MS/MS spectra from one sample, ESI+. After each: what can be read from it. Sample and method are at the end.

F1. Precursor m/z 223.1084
120.081 999 C8H10N+ phenylalanine immonium
166.087 376 C9H12NO2+ from *NC(Cc1ccccc1)C(=O)O
177.103 150 C10H13N2O+ (CH2O2 lost)
223.108 53 C11H15N2O3+ (precursor)
ID: Glycyl-L-phenylalanine, C11H14N2O3, [M+H]+, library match (level 2). SMILES NCC(=O)NC(Cc1ccccc1)C(=O)O. Elutes at 3.2 min.

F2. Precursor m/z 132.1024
86.097 999 C5H12N+ (CH2O2 lost)
88.004 442
89.002 250
97.010 178
98.007 95
115.965 69
69.070 60 C5H9+ (CH5NO2 lost)
ID: Ion C6H14NO2+, likely [M+H]+ of C6H13NO2; structure open. Elutes at 7.9 min.
Ranked candidates for C6H13NO2 [M+H]+: 13% Leucine, CC(C)CC(N)C(=O)O | 6% Isoleucine, CCC(C)C(N)C(=O)O | 4% Norleucine, CCCCC(N)C(=O)O | 77% not listed

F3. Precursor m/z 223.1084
120.081 999 C8H10N+
166.087 398 C9H12NO2+ (C2H3NO lost)
177.103 124 C10H13N2O+ (CH2O2 lost)
149.023 97 C8H5O3+ (C3H10N2 lost)
72.081 53 C4H10N+
ID: [M+H]+ of C11H14N2O3: Glycyl-phenylalanine, NCC(=O)NC(Cc1ccccc1)C(=O)O, or an isomer much like it. Elutes at 3.0 min.
Ranked candidates for C11H14N2O3 [M+H]+: 92% Glycyl-phenylalanine, NCC(=O)NC(Cc1ccccc1)C(=O)O | 8% not listed

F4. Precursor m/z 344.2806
76.039 999 C2H6NO2+
326.268 299 C19H36NO3+ (H2O lost)
69.070 117 C5H9+
83.085 114 C6H11+
81.070 110 C6H9+
55.055 103 C4H7+
107.086 87 C8H11+
95.086 85 C7H11+
67.054 84 C5H7+
97.101 68 C7H13+
233.226 62 C17H29+
130.854 56
135.117 55 C10H15+
173.112 52
172.119 52
81.938 51
196.061 51
79.054 48 C6H7+
95.954 46
ID: Composition C19H38NO4+; not identified further. Elutes at 8.0 min.

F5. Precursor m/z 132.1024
86.097 999 C5H12N+ (CH2O2 lost)
88.004 284
89.002 186
97.010 106
98.007 79
69.070 58 C5H9+ (CH5NO2 lost)
115.965 50
ID: Ion C6H14NO2+, likely [M+H]+ of C6H13NO2; structure open. Elutes at 8.1 min.
Ranked candidates for C6H13NO2 [M+H]+: 13% Leucine, CC(C)CC(N)C(=O)O | 6% Isoleucine, CCC(C)C(N)C(=O)O | 4% Norleucine, CCCCC(N)C(=O)O | 77% not listed

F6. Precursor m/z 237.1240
120.081 999 C8H10N+
166.087 727 C9H12NO2+ (C3H5NO lost)
237.125 111 C12H17N2O3+ (precursor)
191.118 76 C11H15N2O+ (CH2O2 lost)
ID: Ion C12H17N2O3+, likely [M+H]+ of C12H16N2O3; structure open. Elutes at 3.2 min.
Ranked candidates for C12H16N2O3 [M+H]+: 31% Ala-phe, CC(N)C(=O)NC(Cc1ccccc1)C(=O)O | 69% not listed

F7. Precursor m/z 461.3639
165.091 999 C10H13O2+
69.070 280 C5H9+
95.086 232 C7H11+
109.102 211 C8H13+
81.070 184 C6H9+
83.086 178 C6H11+
107.086 163 C8H11+
425.341 158 C29H45O2+ (2 H2O lost)
55.055 149 C4H7+
205.122 147 C13H17O2+
149.096 123 C10H13O+
97.101 122 C7H13+
443.355 115 C29H47O3+ (H2O lost)
67.055 107 C5H7+
93.070 106 C7H9+
203.107 96 C13H15O2+
105.070 90 C8H9+
189.092 89 C12H13O2+
167.070 86 C9H11O3+
119.086 80 C9H11+
151.076 79 C9H11O2+
177.092 79 C11H13O2+
ID: Composition C29H49O4+; not identified further. Elutes at 8.0 min.

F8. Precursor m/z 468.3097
327.290 999 C20H39O3+
57.070 255 C4H9+
62.060 200 C2H8NO+
95.086 132 C7H11+
71.086 132 C5H11+
296.297 85
109.101 78 C8H13+
81.070 65 C6H9+
85.102 54 C6H13+
465.930 54
83.086 53 C6H11+
69.070 53 C5H9+
98.984 52 H4O4P+
67.055 51 C5H7+
57.034 49 C3H5O+
ID: lysophosphatidylethanolamine; LPE 17:0; C22H46NO7P; [M+H]+. Elutes at 7.9 min.

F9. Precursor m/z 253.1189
120.081 999 C8H10N+
166.087 748 C9H12NO2+ (C3H5NO2 lost)
60.045 739 C2H6NO+
253.118 192 C12H17N2O4+ (precursor)
207.113 125 C11H15N2O2+ (CH2O2 lost)
235.108 54 C12H15N2O3+ (H2O lost)
ID: [M+H]+ of C12H16N2O4. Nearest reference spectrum Ser-phe, NC(CO)C(=O)NC(Cc1ccccc1)C(=O)O; the fit is partial, so an isomer is as likely. Elutes at 3.1 min.

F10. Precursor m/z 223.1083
120.081 999 C8H10N+ phenylalanine immonium
166.087 394 C9H12NO2+ from *NC(Cc1ccccc1)C(=O)O
177.103 150 C10H13N2O+ (CH2O2 lost)
ID: [M+H]+ of Glycyl-L-phenylalanine (C11H14N2O3); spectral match. NCC(=O)NC(Cc1ccccc1)C(=O)O. Elutes at 3.1 min.

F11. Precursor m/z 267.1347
74.060 999 C3H8NO+
120.081 465 C8H10N+ phenylalanine immonium
166.087 379 C9H12NO2+ from *NC(Cc1ccccc1)C(=O)O
267.135 188 C13H19N2O4+ (precursor)
56.050 153 C3H6N+
221.128 81 C12H17N2O2+ (CH2O2 lost)
249.123 62 C13H17N2O3+ (H2O lost)
84.044 44 C4H6NO+
ID: Level 2: H-Thr-Phe-OH | C13H18N2O4 | [M+H]+ | CC(O)C(N)C(=O)NC(Cc1ccccc1)C(=O)O Stereochemistry is not determined. Elutes at 3.2 min.

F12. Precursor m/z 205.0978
188.071 999 C11H10NO2+ (NH3 lost)
146.060 878 C9H8NO+ (C2H5NO lost)
118.065 342 C8H8N+ from *c1c[nH]c2ccccc12
144.081 176 C10H10N+ (CH3NO2 lost)
159.092 98 C10H11N2+ tryptophan immonium
132.081 87 C9H10N+ from *Cc1c[nH]c2ccccc12
170.060 69 C11H8NO+ (H2O + NH3 lost)
143.073 49
ID: [M+H]+ of Tryptophan (C11H12N2O2); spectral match. NC(Cc1c[nH]c2ccccc12)C(=O)O. Elutes at 3.0 min.

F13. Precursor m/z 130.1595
130.159 999 C8H20N+ (precursor)
88.112 457 C5H14N+ (C3H6 lost)
87.004 411
74.097 112 C4H12N+ (C4H8 lost)
77.999 96
57.070 84 C4H9+ (C4H11N lost)
113.964 76
74.024 39
84.081 31
ID: Composition C8H20N+; not identified further. Possibly formed in the source. Elutes at 8.0 min.

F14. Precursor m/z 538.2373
105.035 999 C4H6FO2+
85.030 879 C4H5O2+
71.050 784 C4H7O+
267.090 519
129.057 366 C4H6FN4+
147.067 171
57.035 103 C3H5O+
69.035 88 C4H5O+
91.055 87
83.050 70 C5H7O+
127.041 58 C4H4FN4+
377.129 54 C22H18FN2O3+
107.087 53 C5H12FO+
111.046 51 C3H8FO3+
75.045 49 C3H7O2+
105.072 48 C5H10FO+
109.103 42
ID: C27H30F2N7O3+ fits the precursor and fragments; [M+H]+ of C27H29F2N7O3. Structure not assigned. Elutes at 5.4 min.

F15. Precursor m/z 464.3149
464.314 999 C23H47NO6P+ (precursor)
292.301 761 C20H38N+
310.311 494 C20H40NO+
446.303 468 C23H45NO5P+ (H2O lost)
81.070 204 C6H9+
84.081 204 C5H10N+
95.086 163 C7H11+
55.055 149 C4H7+
67.054 138 C5H7+
98.984 133 H4O4P+
69.070 124 C5H9+
165.091 85 C10H13O2+
56.050 84 C3H6N+
83.086 80 C6H11+
155.010 76 C3H8O5P+
109.101 64 C8H13+
390.277 64 C20H41NO4P+ (C3H6O2 lost)
93.070 60 C7H9+
70.065 56 C4H8N+
58.066 56 C3H8N+
173.021 55 C3H10O6P+
79.055 49 C6H7+
ID: Ion C23H47NO6P+, likely [M+H]+ of C23H46NO6P; structure open. Class: Glycerophospholipids. Elutes at 8.0 min.
Ranked candidates for C23H46NO6P [M+H]+: 13% CCCCCC=CCC=CCCCCCCCCNCCOP(=O)(O)OCC(O)CO (in silico) | 87% not listed

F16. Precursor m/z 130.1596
130.159 999 C8H20N+ (precursor)
88.112 448 C5H14N+ (C3H6 lost)
87.004 377
74.097 118 C4H12N+ (C4H8 lost)
77.999 108
57.070 106 C4H9+ (C4H11N lost)
113.964 96
74.024 32
86.096 20 C5H12N+ (C3H8 lost)
ID: Composition C8H20N+; not identified further. Possibly formed in the source. Elutes at 7.9 min.

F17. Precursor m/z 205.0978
188.071 999 C11H10NO2+ (NH3 lost)
146.060 843 C9H8NO+ (C2H5NO lost)
118.065 337 C8H8N+ (C3H5NO2 lost)
144.081 176 C10H10N+ (CH3NO2 lost)
159.092 95 C10H11N2+ (CH2O2 lost)
132.081 84 C9H10N+ (C2H3NO2 lost)
170.060 69 C11H8NO+ (H2O + NH3 lost)
143.073 40
ID: Tryptophan, C11H12N2O2, [M+H]+, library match (level 2). SMILES NC(Cc1c[nH]c2ccccc12)C(=O)O Alternative with the same formula: O=C(O)CNCc1c[nH]c2ccccc12. Elutes at 3.1 min.

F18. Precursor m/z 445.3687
165.091 999 C10H13O2+
149.096 514 C10H13O+
205.123 110 C13H17O2+
137.096 89 C9H13O+
109.102 84 C8H13+
165.055 77 C9H9O3+
81.070 71 C6H9+
95.086 54 C7H11+
427.359 43 C29H47O2+ (H2O lost)
119.086 42 C9H11+
69.070 41 C5H9+
ID: Composition C29H49O3+; not identified further. Elutes at 8.1 min.

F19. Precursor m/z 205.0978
188.071 999 C11H10NO2+ (NH3 lost)
146.060 846 C9H8NO+ (C2H5NO lost)
118.065 333 C8H8N+ from *c1c[nH]c2ccccc12
144.081 181 C10H10N+ (CH3NO2 lost)
159.092 93 C10H11N2+ tryptophan immonium
132.081 89 C9H10N+ from *Cc1c[nH]c2ccccc12
170.060 74 C11H8NO+ (H2O + NH3 lost)
143.074 46
ID: [M+H]+, C11H12N2O2, NC(Cc1c[nH]c2ccccc12)C(=O)O, Tryptophan [level 2]. Elutes at 3.2 min.

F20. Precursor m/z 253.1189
120.081 999 C8H10N+
166.086 669 C9H12NO2+ (C3H5NO2 lost)
60.045 655 C2H6NO+
253.119 210 C12H17N2O4+ (precursor)
207.113 209 C11H15N2O2+ (CH2O2 lost)
235.106 64 C12H15N2O3+ (H2O lost)
162.092 43 C10H12NO+ (C2H5NO3 lost)
219.914 41
ID: Tentative: Ser-phe (C12H16N2O4, [M+H]+), NC(CO)C(=O)NC(Cc1ccccc1)C(=O)O, or a close isomer. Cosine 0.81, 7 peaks. Elutes at 3.0 min.

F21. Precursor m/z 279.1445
149.024 999 C8H5O3+
85.029 560 C4H5O2+
81.070 555 C6H9+
99.081 477 C6H11O+
219.057 397
201.047 368
145.050 182 C6H9O4+
97.028 139 C5H5O2+
127.039 121 C6H7O3+
69.034 81 C4H5O+
121.029 65 C7H5O2+
173.052 55
163.061 55 C6H11O5+
61.029 49 C2H5O2+
79.054 47 C6H7+
147.044 44 C9H7O2+
ID: Ion C12H23O7+, likely [M+H]+ of C12H22O7; structure open. Class: Organooxygen compounds. Elutes at 3.2 min.
Ranked candidates for C12H22O7 [M+H]+: 14% OCC1OC(OC2CCC(O)CC2)C(O)C(O)C1O | 9% OCC1OC(OC2CCCCC2O)C(O)C(O)C1O (in silico) | 77% not listed

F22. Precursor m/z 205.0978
188.071 999 C11H10NO2+ (NH3 lost)
146.060 902 C9H8NO+ (C2H5NO lost)
118.065 364 C8H8N+ from *c1c[nH]c2ccccc12
144.081 211 C10H10N+ (CH3NO2 lost)
159.092 103 C10H11N2+ tryptophan immonium
132.081 102 C9H10N+ from *Cc1c[nH]c2ccccc12
170.060 67 C11H8NO+ (H2O + NH3 lost)
143.073 45
ID: Level 2: Tryptophan | C11H12N2O2 | [M+H]+ | NC(Cc1c[nH]c2ccccc12)C(=O)O. Elutes at 3.0 min.

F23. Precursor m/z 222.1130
222.113 999 C12H16NO3+ (precursor)
58.066 405 C3H8N+
163.039 347 C9H7O3+ (C3H9N lost)
119.049 347 C8H7O+
135.044 283 C8H7O2+ (C4H9NO lost)
91.054 259 C7H7+
178.123 256 C11H16NO+ (CO2 lost)
118.041 103
107.050 95 C7H7O+
59.073 95
86.096 88 C5H12N+
157.108 60
ID: Composition C12H16NO3+; not identified further. Elutes at 3.0 min.

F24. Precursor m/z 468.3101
327.290 999 C20H39O3+
62.060 297 C2H8NO+
57.070 220 C4H9+
71.086 134 C5H11+
95.086 120 C7H11+
296.297 87 C19H38NO+
109.102 82 C8H13+
67.054 72 C5H7+
98.985 64 H4O4P+
179.816 63
81.070 63 C6H9+
83.086 58 C6H11+
145.026 56 C2H10O5P+
151.074 55
154.100 54
84.048 53
50.936 47
ID: Fragments are those of a lysophosphatidylethanolamine. Mass fits LPE 17:0, C22H46NO7P, as [M+H]+. Branching and the place of the chain on the backbone are not determined. Elutes at 7.9 min.

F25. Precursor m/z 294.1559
97.065 999 C6H9O+
85.029 614 C4H5O2+
79.054 373 C6H7+
145.050 250 C6H9O4+
127.039 155 C6H7O3+
97.029 148 C5H5O2+
69.034 101 C4H5O+
163.060 90 C6H11O5+
120.081 83
83.060 70
276.134 70
61.029 52 C2H5O2+
84.045 50
109.029 48 C6H5O2+
130.066 44
ID: Ion C12H24NO7+, likely [M+NH4]+ of C12H20O7; structure open. Elutes at 2.9 min.
Ranked candidates for C12H20O7 [M+NH4]+: 7% O=C1CCC(OC2OC(CO)C(O)C(O)C2O)CC1 | 6% OCC1OC(OC2CC=CCC2O)C(O)C(O)C1O (in silico) | 87% not listed

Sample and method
Organism or sample type: Mus musculus
Instrument: Q Exactive
Title: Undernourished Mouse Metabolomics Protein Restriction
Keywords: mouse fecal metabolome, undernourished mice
